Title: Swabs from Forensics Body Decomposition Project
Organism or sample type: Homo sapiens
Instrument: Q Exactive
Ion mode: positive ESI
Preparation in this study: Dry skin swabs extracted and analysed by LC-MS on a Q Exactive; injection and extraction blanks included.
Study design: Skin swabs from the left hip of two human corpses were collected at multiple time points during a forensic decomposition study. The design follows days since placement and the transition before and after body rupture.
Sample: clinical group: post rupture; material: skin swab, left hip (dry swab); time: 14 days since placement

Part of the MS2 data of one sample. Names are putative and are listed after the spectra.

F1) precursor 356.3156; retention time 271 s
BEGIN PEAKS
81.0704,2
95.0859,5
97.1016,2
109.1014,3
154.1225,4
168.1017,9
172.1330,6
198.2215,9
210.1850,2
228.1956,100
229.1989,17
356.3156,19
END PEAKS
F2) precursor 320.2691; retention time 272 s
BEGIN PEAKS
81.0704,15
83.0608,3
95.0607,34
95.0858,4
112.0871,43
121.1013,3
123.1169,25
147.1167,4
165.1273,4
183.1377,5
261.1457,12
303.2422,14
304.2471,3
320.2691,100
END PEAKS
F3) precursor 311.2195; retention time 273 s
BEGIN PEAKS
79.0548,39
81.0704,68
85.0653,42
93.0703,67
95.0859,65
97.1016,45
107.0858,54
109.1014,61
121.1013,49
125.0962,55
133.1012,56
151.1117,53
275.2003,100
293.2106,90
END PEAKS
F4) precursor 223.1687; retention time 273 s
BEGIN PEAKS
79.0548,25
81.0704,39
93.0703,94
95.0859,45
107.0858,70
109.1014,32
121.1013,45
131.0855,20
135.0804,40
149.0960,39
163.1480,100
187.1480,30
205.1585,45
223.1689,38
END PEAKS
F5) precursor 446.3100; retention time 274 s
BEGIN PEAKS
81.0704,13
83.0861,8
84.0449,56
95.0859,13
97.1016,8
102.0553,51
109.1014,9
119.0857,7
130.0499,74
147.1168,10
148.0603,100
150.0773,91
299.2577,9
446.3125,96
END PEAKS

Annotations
F1 (356.3156): Ion formula C21H42NO3+; adduct and structure open. Class: Fatty Acyls. (p = 0.97).
Assigned peaks: 95.0859 C7H11+; 154.1225 C9H16NO+; 168.1017 C9H14NO2+; 172.1330 C9H18NO2+; 198.2215 C13H28N+; 228.1956 C13H26NO2+; 356.3156 C21H42NO3+ (precursor)
F2 (320.2691): Ion formula probably C19H34N3O+. (p = 0.50).
Assigned peaks: 81.0704 C6H9+; 83.0608 C4H7N2+; 95.0607 C5H7N2+; 95.0858 C7H11+; 112.0871 C5H10N3+; 121.1013 C9H13+; 123.1169 C9H15+; 147.1167 C11H15+; 165.1273 C11H17O+; 303.2422 C19H31N2O+ loss of NH3; 320.2691 C19H34N3O+ (precursor)
F3 (311.2195): Unknown.
F4 (223.1687): Ion formula C14H23O2+; adduct and structure open.
Assigned peaks: 79.0548 C6H7+; 81.0704 C6H9+; 93.0703 C7H9+; 95.0859 C7H11+; 107.0858 C8H11+; 109.1014 C8H13+; 121.1013 C9H13+; 135.0804 C9H11O+ loss of C5H12O; 149.0960 C10H13O+ loss of C4H10O; 163.1480 C12H19+ loss of C2H4O2; 187.1480 C14H19+ loss of 2 H2O; 205.1585 C14H21O+ loss of H2O; 223.1689 C14H23O2+ (precursor)
F5 (446.3100): C23H44NO7+; most likely C23H43NO7 as [M+H]+. No structure assigned. Class: Carboxylic acids and derivatives.
Assigned peaks: 81.0704 C6H9+; 83.0861 C6H11+; 84.0449 C4H6NO+; 95.0859 C7H11+; 97.1016 C7H13+; 102.0553 C4H8NO2+; 109.1014 C8H13+; 119.0857 C9H11+; 130.0499 C5H8NO3+; 147.1168 C11H15+; 148.0603 C5H10NO4+; 150.0773 C5H12NO4+; 299.2577 C18H35O3+; 446.3125 C23H44NO7+ (precursor)
Candidates for C23H43NO7 [M+H]+, with the chance of each: 0.06 CCCCCCCCC(O)C(O)CCCCCCCC(=O)NC(CCC(=O)O)C(=O)O (in silico); 0.05 O=C(O)CCC(NC(=O)CC(O)CCCCCCCCCCCCCCCO)C(=O)O (in silico); 0.05 CCCCCC(OC(=O)CCC(N)C(=O)O)C(O)CCCCCCCCCCC(=O)O; 0.84 not listed
